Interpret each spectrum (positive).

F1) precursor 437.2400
# INTENSE, over 33%
86.097 [C5H12N+]
# MODERATE, 8 to 33%
177.102 [C10H13N2O+], 120.081 [C8H10N+], 205.098 [C11H13N2O2+], 350.140, 215.139 [C10H19N2O3+], 233.150 [C10H21N2O4+]
# FAINT, up to 8%
84.081 [C5H10N+], 70.065 [C4H8N+], 72.081 [C4H10N+], 110.071 [C5H8N3+], 136.076, 157.134, 419.228, 102.055, 173.128, 244.098, 107.049, 411.110, 74.060
Interpretation: Likely formula C21H32N4O6 ([M+H]+, ion C21H33N4O6+). Class: Polypeptides. (p = 0.94). RT 2.8 min.

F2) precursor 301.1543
# INTENSE, over 33%
144.081 [C10H10N+], 86.096 [C5H12N+], 170.060 [C11H8NO+], 130.065 [C9H8N+]
# MODERATE, 8 to 33%
301.154 [C17H21N2O3+ (precursor)], 74.024 [C2H4NO2+], 130.086 [C6H12NO2+], 273.159 [C16H21N2O2+]
# FAINT, up to 8%
160.076 [C10H10NO+], 69.070 [C5H9+], 145.085, 112.076, 187.087, 118.065, 259.144, 188.071, 255.113, 84.081, 172.076
Interpretation: The ion is C17H21N2O3+. (p = 0.99). RT 2.8 min.

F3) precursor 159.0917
# INTENSE, over 33%
159.092 [C10H11N2+ (precursor)], 132.081 [C9H10N+]
# MODERATE, 8 to 33%
130.065 [C9H8N+], 131.086
# FAINT, up to 8%
118.065 [C8H8N+], 142.065 [C10H8N+], 117.069 [C9H9+], 117.057, 72.081, 114.091, 91.054 [C7H7+], 87.055, 60.045, 115.054, 105.070, 84.044, 128.951, 91.912, 131.049, 51.947
Interpretation: Likely formula C10H10N2 ([M+H]+, ion C10H11N2+). (p = 0.78). RT 2.8 min.
Possible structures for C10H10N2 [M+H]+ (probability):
  1,2,3,4-tetrahydropyrrolo[2,3-b]indole, c1ccc2c3c([nH]c2c1)NCC3, p=0.14
  not listed, p=0.86

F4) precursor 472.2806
# INTENSE, over 33%
236.128 [C13H18NO3+], 72.081 [C4H10N+], 472.281 [C26H38N3O5+ (precursor)], 206.117 [C12H16NO2+], 86.096 [C5H12N+]
# MODERATE, 8 to 33%
137.059 [C8H9O2+], 235.144 [C13H19N2O2+], 70.065 [C4H8N+], 455.255 [C26H35N2O5+], 185.165 [C10H21N2O+], 179.070 [C10H11O3+]
# FAINT, up to 8%
306.217 [C17H28N3O2+], 84.081 [C5H10N+], 220.133 [C13H18NO2+], 107.049 [C7H7O+], 205.134 [C12H17N2O+], 100.076 [C5H10NO+], 307.203 [C17H27N2O3+], 294.215, 112.112 [C7H14N+], 149.060, 243.134, 276.205, 133.127, 207.120, 197.128, 129.103, 360.156, 211.142
Interpretation: Tentative composition C26H38N3O5+. (p = 0.57). RT 2.9 min.
Possible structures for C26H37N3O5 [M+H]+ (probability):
  COc1cc(CCC(=O)NCCCCNCCCNC(=O)CCc2ccc(O)cc2)ccc1O (in silico), p=0.11
  not listed, p=0.89

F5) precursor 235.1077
# INTENSE, over 33%
235.108 [C12H15N2O3+ (precursor)], 217.097 [C12H13N2O2+], 191.081 [C10H11N2O2+]
# MODERATE, 8 to 33%
147.092 [C9H11N2+], 189.102 [C11H13N2O+]
# FAINT, up to 8%
161.107 [C10H13N2+], 218.100, 173.071 [C10H9N2O+], 192.086, 136.076
Interpretation: The ion is C12H15N2O3+. (p = 1.00). RT 2.9 min.

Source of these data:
Species: Mus musculus
MS platform: Q Exactive
Time: day 48
Latitude and longitude as deposited: 40.10 N, 107.25 W
Setting: chronic disruption of rhythms
Method: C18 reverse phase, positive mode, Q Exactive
Strain: C57BL/6N
Material: feces
Social defeat: SD
Treatment: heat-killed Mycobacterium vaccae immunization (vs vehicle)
Dataset: ONR Primary - Stool
